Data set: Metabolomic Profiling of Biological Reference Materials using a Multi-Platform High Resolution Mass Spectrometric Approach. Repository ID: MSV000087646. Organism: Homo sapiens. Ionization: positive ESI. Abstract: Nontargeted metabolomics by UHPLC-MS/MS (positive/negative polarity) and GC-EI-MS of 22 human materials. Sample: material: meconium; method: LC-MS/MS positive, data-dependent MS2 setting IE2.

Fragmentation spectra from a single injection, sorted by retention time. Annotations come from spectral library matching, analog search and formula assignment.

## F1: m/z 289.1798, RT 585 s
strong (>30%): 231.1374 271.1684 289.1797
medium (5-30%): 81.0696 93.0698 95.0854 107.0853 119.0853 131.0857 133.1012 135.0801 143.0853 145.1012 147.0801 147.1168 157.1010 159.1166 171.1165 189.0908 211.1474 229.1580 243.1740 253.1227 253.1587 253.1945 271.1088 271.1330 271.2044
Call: The ion is C18H25O3+.
Assigned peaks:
81.0696 C6H9+
93.0698 C7H9+
95.0854 C7H11+
107.0853 C8H11+
119.0853 C9H11+
131.0857 C10H11+
133.1012 C10H13+
135.0801 C9H11O+
143.0853 C11H11+
145.1012 C11H13+
147.0801 C10H11O+
147.1168 C11H15+
157.1010 C12H13+
159.1166 C12H15+
171.1165 C13H15+
189.0908 C12H13O2+
211.1474 C16H19+ loss of C2H6O3
229.1580 C16H21O+ loss of C2H4O2
231.1374 C15H19O2+ loss of C3H6O
243.1740 C17H23O+ loss of CH2O2
253.1587 C18H21O+ loss of 2 H2O
271.1684 C18H23O2+ loss of H2O
289.1797 precursor

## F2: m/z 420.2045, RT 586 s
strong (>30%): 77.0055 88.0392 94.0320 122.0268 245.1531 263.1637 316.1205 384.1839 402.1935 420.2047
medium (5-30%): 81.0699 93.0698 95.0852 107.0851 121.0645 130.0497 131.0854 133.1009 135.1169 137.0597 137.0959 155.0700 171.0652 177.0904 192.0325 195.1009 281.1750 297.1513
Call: Likely formula C19H33NO7S ([M+H]+, ion C19H34NO7S+).
Assigned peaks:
77.0055 C2H5OS+
81.0699 C6H9+
88.0392 C3H6NO2+
93.0698 C7H9+
94.0320 C2H8NOS+
95.0852 C7H11+
107.0851 C8H11+
121.0645 C8H9O+
122.0268 C3H8NO2S+
130.0497 C5H8NO3+
131.0854 C10H11+
133.1009 C10H13+
135.1169 C10H15+
137.0597 C8H9O2+
137.0959 C9H13O+
155.0700 C8H11O3+
171.0652 C8H11O4+
177.0904 C11H13O2+
192.0325 C6H10NO4S+
195.1009 C11H15O3+
245.1531 C16H21O2+
263.1637 C16H23O3+
281.1750 C16H25O4+
297.1513 C16H25O3S+
316.1205 C14H22NO5S+
384.1839 C19H30NO5S+ loss of 2 H2O
402.1935 C19H32NO6S+ loss of H2O
420.2047 precursor

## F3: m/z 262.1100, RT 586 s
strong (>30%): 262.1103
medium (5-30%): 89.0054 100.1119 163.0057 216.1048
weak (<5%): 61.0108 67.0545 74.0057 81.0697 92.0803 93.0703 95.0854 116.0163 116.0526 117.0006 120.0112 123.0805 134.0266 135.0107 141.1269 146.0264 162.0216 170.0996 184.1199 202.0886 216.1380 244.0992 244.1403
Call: Likely formula C11H19NO4S ([M+H]+, ion C11H20NO4S+).
Assigned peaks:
61.0108 C2H5S+
74.0057 C2H4NS+
81.0697 C6H9+
89.0054 C3H5OS+
95.0854 C7H11+
100.1119 C6H14N+
116.0163 C4H6NOS+
116.0526 C5H10NS+
117.0006 C4H5O2S+
120.0112 C3H6NO2S+
123.0805 C8H11O+
134.0266 C4H8NO2S+
135.0107 C4H7O3S+
141.1269 C9H17O+
146.0264 C5H8NO2S+
163.0057 C5H7O4S+ loss of C6H13N
170.0996 C9H16NS+ loss of C2H4O4
202.0886 C9H16NO2S+ loss of C2H4O2
216.1048 C10H18NO2S+ loss of CH2O2
244.0992 C11H18NO3S+ loss of H2O
262.1103 precursor

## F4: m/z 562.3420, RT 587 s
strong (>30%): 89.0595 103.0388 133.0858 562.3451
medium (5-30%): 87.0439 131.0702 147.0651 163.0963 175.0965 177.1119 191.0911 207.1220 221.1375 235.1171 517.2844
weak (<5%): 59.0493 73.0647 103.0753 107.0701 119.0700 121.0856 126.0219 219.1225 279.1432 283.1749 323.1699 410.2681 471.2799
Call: Likely formula C24H48O13 ([M+NH4]+, ion C24H52NO13+).
Ranked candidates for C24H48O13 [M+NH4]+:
CCOC(=O)COCCOCCOCCOCCOCCOCCOCCOCCOCCOCCO (in silico) 19%
COC(=O)CCOCCOCCOCCOCCOCCOCCOCCOCCOCCOCCO 3%
other 78%
Assigned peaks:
87.0439 C4H7O2+
89.0595 C4H9O2+
103.0388 C4H7O3+
107.0701 C4H11O3+
131.0702 C6H11O3+
133.0858 C6H13O3+
147.0651 C6H11O4+
163.0963 C7H15O4+
175.0965 C8H15O4+
177.1119 C8H17O4+
191.0911 C8H15O5+
207.1220 C9H19O5+
221.1375 C10H21O5+
235.1171 C10H19O6+
517.2844 C22H45O13+ loss of C2H7N
562.3451 precursor

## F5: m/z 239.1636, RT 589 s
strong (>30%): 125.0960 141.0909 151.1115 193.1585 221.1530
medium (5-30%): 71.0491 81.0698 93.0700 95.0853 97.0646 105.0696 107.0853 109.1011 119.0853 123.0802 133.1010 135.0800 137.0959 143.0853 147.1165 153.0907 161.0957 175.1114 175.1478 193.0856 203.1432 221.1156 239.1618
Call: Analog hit: 1-methyl-4-(6-methylhept-5-en-2-yl)-2,3-dioxabicyclo[2.2.2]oct-5-ene | CC(C)=CCCC(C)C12C=CC(C)(CC1)OO2 | [M+H]+ | delta +1.9793 | +O -CH2. So [M+H]+ of C14H22O3. The scaffold is a hypothesis.
Assigned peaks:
71.0491 C4H7O+
81.0698 C6H9+
93.0700 C7H9+
95.0853 C7H11+
97.0646 C6H9O+
105.0696 C8H9+
107.0853 C8H11+
109.1011 C8H13+
119.0853 C9H11+
123.0802 C8H11O+
125.0960 C8H13O+
133.1010 C10H13+
135.0800 C9H11O+
137.0959 C9H13O+
141.0909 C8H13O2+ loss of C6H10O
147.1165 C11H15+ loss of C3H8O3
151.1115 C10H15O+ loss of C4H8O2
153.0907 C9H13O2+ loss of C5H10O
161.0957 C11H13O+ loss of C3H10O2
175.1478 C13H19+ loss of CH2O2 + H2O
193.1585 C13H21O+ loss of CH2O2
203.1432 C14H19O+ loss of 2 H2O
221.1530 C14H21O2+ loss of H2O
239.1618 precursor

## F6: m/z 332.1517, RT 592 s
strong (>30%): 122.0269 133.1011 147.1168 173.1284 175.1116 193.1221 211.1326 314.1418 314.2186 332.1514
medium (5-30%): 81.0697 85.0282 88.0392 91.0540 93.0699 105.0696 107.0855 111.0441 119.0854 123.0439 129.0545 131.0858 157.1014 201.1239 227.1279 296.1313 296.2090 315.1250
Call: Ion formula probably C15H26NO5S+.
Assigned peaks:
81.0697 C6H9+
85.0282 C4H5O2+
88.0392 C3H6NO2+
91.0540 C7H7+
93.0699 C7H9+
105.0696 C8H9+
107.0855 C8H11+
111.0441 C6H7O2+
119.0854 C9H11+
122.0269 C3H8NO2S+
123.0439 C7H7O2+
129.0545 C6H9O3+
131.0858 C10H11+
133.1011 C10H13+
147.1168 C11H15+
157.1014 C12H13+
175.1116 C12H15O+
193.1221 C12H17O2+
211.1326 C12H19O3+
227.1279 C12H19O4+
296.1313 C15H22NO3S+ loss of 2 H2O
314.1418 C15H24NO4S+ loss of H2O
315.1250 C15H23O5S+ loss of NH3
332.1514 precursor

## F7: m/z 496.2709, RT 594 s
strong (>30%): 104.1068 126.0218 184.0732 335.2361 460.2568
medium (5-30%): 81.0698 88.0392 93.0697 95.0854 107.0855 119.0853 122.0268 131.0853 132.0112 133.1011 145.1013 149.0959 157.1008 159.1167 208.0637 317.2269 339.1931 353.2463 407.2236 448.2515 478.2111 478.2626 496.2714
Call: Level 4: C26H42NO6S+.
Assigned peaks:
81.0698 C6H9+
88.0392 C3H6NO2+
93.0697 C7H9+
95.0854 C7H11+
104.1068 C5H14NO+
107.0855 C8H11+
119.0853 C9H11+
122.0268 C3H8NO2S+
126.0218 C2H8NO3S+
131.0853 C10H11+
132.0112 C4H6NO2S+
133.1011 C10H13+
145.1013 C11H13+
149.0959 C10H13O+
157.1008 C12H13+
159.1167 C12H15+
184.0732 C9H12O4+•
208.0637 C7H14NO4S+
317.2269 C24H29+
335.2361 C24H31O+
353.2463 C24H33O2+
407.2236 C23H35O4S+ loss of C3H7NO2
448.2515 C25H38NO4S+ loss of CH4O2
478.2626 C26H40NO5S+ loss of H2O
496.2714 precursor

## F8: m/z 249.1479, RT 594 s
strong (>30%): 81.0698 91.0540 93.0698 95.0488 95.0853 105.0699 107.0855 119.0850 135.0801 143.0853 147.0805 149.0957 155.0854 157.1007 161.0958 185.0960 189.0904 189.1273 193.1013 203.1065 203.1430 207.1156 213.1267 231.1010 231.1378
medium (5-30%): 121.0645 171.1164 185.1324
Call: The ion is C15H21O3+.
Assigned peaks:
81.0698 C6H9+
91.0540 C7H7+
93.0698 C7H9+
95.0488 C6H7O+
95.0853 C7H11+
105.0699 C8H9+
107.0855 C8H11+
119.0850 C9H11+
121.0645 C8H9O+
135.0801 C9H11O+
143.0853 C11H11+
147.0805 C10H11O+
149.0957 C10H13O+
155.0854 C12H11+ loss of C3H10O3
157.1007 C12H13+ loss of C3H8O3
161.0958 C11H13O+ loss of C4H8O2
171.1164 C13H15+ loss of C2H6O3
185.0960 C13H13O+ loss of C2H8O2
185.1324 C14H17+ loss of CH2O2 + H2O
189.0904 C12H13O2+ loss of C3H8O
189.1273 C13H17O+ loss of C2H4O2
203.1065 C13H15O2+ loss of C2H6O
203.1430 C14H19O+ loss of CH2O2
213.1267 C15H17O+ loss of 2 H2O
231.1378 C15H19O2+ loss of H2O

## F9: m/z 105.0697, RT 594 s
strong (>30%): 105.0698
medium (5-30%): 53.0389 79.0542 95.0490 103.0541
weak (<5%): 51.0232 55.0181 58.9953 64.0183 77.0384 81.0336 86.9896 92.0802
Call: The ion is C8H9+.
Assigned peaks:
51.0232 C4H3+ loss of C4H6
53.0389 C4H5+ loss of C4H4
77.0384 C6H5+ loss of C2H4
79.0542 C6H7+ loss of C2H2
105.0698 precursor

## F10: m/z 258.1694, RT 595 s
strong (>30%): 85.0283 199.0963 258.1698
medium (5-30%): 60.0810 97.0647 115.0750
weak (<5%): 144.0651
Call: Lipid: CAR 6:1 (C13H23NO4, [M+H]+).
Assigned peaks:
60.0810 C3H10N+
85.0283 C4H5O2+
97.0647 C6H9O+
115.0750 C6H11O2+
199.0963 C10H15O4+ loss of C3H9N
258.1698 precursor

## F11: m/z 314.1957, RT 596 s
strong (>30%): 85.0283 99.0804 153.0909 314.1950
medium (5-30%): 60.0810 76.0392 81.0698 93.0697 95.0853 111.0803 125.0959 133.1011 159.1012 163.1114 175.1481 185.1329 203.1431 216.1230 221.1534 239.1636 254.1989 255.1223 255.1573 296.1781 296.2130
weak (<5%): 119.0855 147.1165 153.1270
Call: acylcarnitine; CAR 9:2;O; C16H27NO5; [M+H]+.
Assigned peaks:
60.0810 C3H10N+
76.0392 C2H6NO2+
81.0698 C6H9+
85.0283 C4H5O2+
93.0697 C7H9+
95.0853 C7H11+
99.0804 C6H11O+
111.0803 C7H11O+
119.0855 C9H11+
125.0959 C8H13O+
133.1011 C10H13+
147.1165 C11H15+
153.0909 C9H13O2+
153.1270 C10H17O+
159.1012 C8H15O3+
163.1114 C11H15O+
175.1481 C13H19+
185.1329 C14H17+
203.1431 C14H19O+
216.1230 C10H18NO4+ loss of C6H10O
221.1534 C14H21O2+ loss of C2H7NO3
239.1636 C14H23O3+ loss of C2H5NO2
255.1223 C13H19O5+ loss of C3H9N
314.1950 precursor

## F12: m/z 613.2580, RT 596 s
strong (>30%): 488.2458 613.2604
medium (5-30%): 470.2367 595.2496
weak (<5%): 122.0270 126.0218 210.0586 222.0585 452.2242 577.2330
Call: No confident match or formula.

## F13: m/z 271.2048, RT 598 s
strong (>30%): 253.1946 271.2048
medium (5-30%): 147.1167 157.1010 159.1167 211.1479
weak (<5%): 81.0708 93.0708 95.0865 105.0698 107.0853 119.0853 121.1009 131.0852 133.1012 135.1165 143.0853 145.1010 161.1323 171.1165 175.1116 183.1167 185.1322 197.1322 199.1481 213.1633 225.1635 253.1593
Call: The ion is C19H27O+.
Assigned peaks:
105.0698 C8H9+
107.0853 C8H11+
119.0853 C9H11+
121.1009 C9H13+
131.0852 C10H11+
133.1012 C10H13+
135.1165 C10H15+
143.0853 C11H11+
145.1010 C11H13+
147.1167 C11H15+
157.1010 C12H13+
159.1167 C12H15+
161.1323 C12H17+
171.1165 C13H15+
175.1116 C12H15O+ loss of C7H12
183.1167 C14H15+ loss of C5H12O
185.1322 C14H17+ loss of C5H10O
197.1322 C15H17+ loss of C4H10O
199.1481 C15H19+ loss of C4H8O
211.1479 C16H19+ loss of C3H8O
213.1633 C16H21+ loss of C3H6O
225.1635 C17H21+ loss of C2H6O
253.1946 C19H25+ loss of H2O
271.2048 precursor

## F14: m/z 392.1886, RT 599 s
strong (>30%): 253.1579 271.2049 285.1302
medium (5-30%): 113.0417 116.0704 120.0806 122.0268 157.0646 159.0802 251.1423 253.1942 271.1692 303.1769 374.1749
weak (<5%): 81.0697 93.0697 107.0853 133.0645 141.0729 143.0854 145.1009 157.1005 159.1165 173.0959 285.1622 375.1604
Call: The ion is C21H30NO4S+.
Assigned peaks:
81.0697 C6H9+
107.0853 C8H11+
113.0417 C6H9S+
116.0704 C5H10NO2+
120.0806 C8H10N+
122.0268 C3H8NO2S+
141.0729 C8H13S+
157.0646 C11H9O+
159.0802 C11H11O+
251.1423 C18H19O+
253.1579 C18H21O+
253.1942 C19H25+
271.1692 C18H23O2+
271.2049 C19H27O+
285.1302 C18H21OS+
303.1769 C19H27OS+ loss of C2H3NO3

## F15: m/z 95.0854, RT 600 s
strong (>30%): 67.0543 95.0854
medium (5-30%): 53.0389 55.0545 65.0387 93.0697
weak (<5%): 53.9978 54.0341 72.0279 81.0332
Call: The ion is C7H11+.
Assigned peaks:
53.0389 C4H5+ loss of C3H6
55.0545 C4H7+ loss of C3H4
65.0387 C5H5+ loss of C2H6
67.0543 C5H7+ loss of C2H4
95.0854 precursor

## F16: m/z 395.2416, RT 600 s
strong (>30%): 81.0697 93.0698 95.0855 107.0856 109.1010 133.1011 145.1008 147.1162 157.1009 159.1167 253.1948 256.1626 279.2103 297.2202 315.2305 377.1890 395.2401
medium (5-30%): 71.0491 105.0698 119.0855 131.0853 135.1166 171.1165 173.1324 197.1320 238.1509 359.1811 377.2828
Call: Precursor ion composition C22H35O6+; no structure assigned.
Assigned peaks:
71.0491 C4H7O+
81.0697 C6H9+
93.0698 C7H9+
95.0855 C7H11+
105.0698 C8H9+
107.0856 C8H11+
109.1010 C8H13+
119.0855 C9H11+
131.0853 C10H11+
133.1011 C10H13+
135.1166 C10H15+
145.1008 C11H13+
147.1162 C11H15+
157.1009 C12H13+
159.1167 C12H15+
171.1165 C13H15+
173.1324 C13H17+
197.1320 C15H17+
253.1948 C19H25+
279.2103 C21H27+
297.2202 C21H29O+ loss of CH6O5
315.2305 C21H31O2+ loss of CH4O4
395.2401 precursor

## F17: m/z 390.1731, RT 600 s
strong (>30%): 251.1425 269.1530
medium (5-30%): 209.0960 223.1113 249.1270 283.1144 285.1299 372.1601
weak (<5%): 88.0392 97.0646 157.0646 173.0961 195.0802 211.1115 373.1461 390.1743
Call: The ion is C21H28NO4S+.
Assigned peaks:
195.0802 C14H11O+
209.0960 C15H13O+
223.1113 C16H15O+
249.1270 C18H17O+
251.1425 C18H19O+
269.1530 C18H21O2+
283.1144 C18H19OS+
285.1299 C18H21OS+
390.1743 precursor

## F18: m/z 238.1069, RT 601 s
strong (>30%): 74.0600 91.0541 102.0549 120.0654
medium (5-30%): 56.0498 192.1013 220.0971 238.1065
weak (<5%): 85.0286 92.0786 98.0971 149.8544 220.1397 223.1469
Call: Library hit: CC(O)C(NC(=O)Cc1ccccc1)C(=O)O; C12H15NO4; [M+H]+.
Assigned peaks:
56.0498 C3H6N+
74.0600 C3H8NO+
91.0541 C7H7+ benzyl/tropylium
102.0549 C4H8NO2+
120.0654 C4H10NO3+ (piece *NC(C(=O)O)C(C)O)
192.1013 C11H14NO2+ loss of CH2O2
220.0971 C12H14NO3+ loss of H2O
238.1065 precursor

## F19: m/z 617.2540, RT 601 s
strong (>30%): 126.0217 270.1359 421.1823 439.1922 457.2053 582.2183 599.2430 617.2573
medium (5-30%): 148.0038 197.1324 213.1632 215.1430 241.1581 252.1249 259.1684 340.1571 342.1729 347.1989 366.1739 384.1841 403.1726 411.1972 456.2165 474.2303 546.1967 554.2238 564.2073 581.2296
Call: Formula only (level 4): C27H31F3N10O4, [M+H]+.
Assigned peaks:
148.0038 C4H3FNO4+
546.1967 C27H23F3N9O+ loss of H9NO3
554.2238 C26H27F3N9O2+ loss of CH5NO2
564.2073 C27H25F3N9O2+ loss of 2 H2O + NH3
581.2296 C27H29F2N9O4+•
582.2183 C27H27F3N9O3+ loss of H2O + NH3
599.2430 C27H30F3N10O3+ loss of H2O
617.2573 precursor

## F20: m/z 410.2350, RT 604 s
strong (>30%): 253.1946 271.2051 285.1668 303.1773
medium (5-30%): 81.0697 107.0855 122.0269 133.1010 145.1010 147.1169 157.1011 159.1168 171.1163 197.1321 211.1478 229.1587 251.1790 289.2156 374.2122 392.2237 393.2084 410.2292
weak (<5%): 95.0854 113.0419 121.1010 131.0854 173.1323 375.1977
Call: The ion is C22H36NO4S+. Likely class: Steroids and steroid derivatives.
Assigned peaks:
81.0697 C6H9+
107.0855 C8H11+
122.0269 C3H8NO2S+
133.1010 C10H13+
145.1010 C11H13+
147.1169 C11H15+
157.1011 C12H13+
159.1168 C12H15+
171.1163 C13H15+
173.1323 C13H17+
197.1321 C15H17+
211.1478 C16H19+
229.1587 C16H21O+
251.1790 C19H23+
253.1946 C19H25+
271.2051 C19H27O+
285.1668 C19H25S+
289.2156 C19H29O2+
303.1773 C19H27OS+
392.2237 C22H34NO3S+ loss of H2O
393.2084 C22H33O4S+ loss of NH3

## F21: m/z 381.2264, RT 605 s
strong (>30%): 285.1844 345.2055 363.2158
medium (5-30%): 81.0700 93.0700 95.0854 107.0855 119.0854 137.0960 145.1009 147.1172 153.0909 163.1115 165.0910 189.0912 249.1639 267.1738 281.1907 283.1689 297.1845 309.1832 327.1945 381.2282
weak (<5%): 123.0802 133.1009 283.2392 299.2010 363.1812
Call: The ion is C21H33O6+.
Assigned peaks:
81.0700 C6H9+
93.0700 C7H9+
95.0854 C7H11+
107.0855 C8H11+
119.0854 C9H11+
123.0802 C8H11O+
133.1009 C10H13+
137.0960 C9H13O+
145.1009 C11H13+
147.1172 C11H15+
153.0909 C9H13O2+
163.1115 C11H15O+
165.0910 C10H13O2+
189.0912 C12H13O2+
249.1639 C19H21+
267.1738 C19H23O+
281.1907 C20H25O+
283.1689 C19H23O2+ loss of C2H10O4
285.1844 C19H25O2+ loss of C2H8O4
297.1845 C20H25O2+ loss of CH8O4
299.2010 C20H27O2+ loss of CH6O4
327.1945 C21H27O3+ loss of 3 H2O
345.2055 C21H29O4+ loss of 2 H2O
363.2158 C21H31O5+ loss of H2O
381.2282 precursor

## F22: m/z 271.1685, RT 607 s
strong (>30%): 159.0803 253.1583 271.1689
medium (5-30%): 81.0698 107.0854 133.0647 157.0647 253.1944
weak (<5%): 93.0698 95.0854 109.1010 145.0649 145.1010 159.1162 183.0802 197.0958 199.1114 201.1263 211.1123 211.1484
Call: [M+H]+ of Estrone (C18H22O2); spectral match. CC12CCC3c4ccc(O)cc4CCC3C1CCC2=O.
Assigned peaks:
81.0698 C6H9+
93.0698 C7H9+
95.0854 C7H11+
107.0854 C8H11+
109.1010 C8H13+
133.0647 C9H9O+
145.0649 C10H9O+
157.0647 C11H9O+
159.0803 C11H11O+
183.0802 C13H11O+ loss of C5H12O
197.0958 C14H13O+ loss of C4H10O
201.1263 C14H17O+ loss of C4H6O
211.1123 C15H15O+ loss of C3H8O
253.1583 C18H21O+ loss of H2O
271.1689 precursor
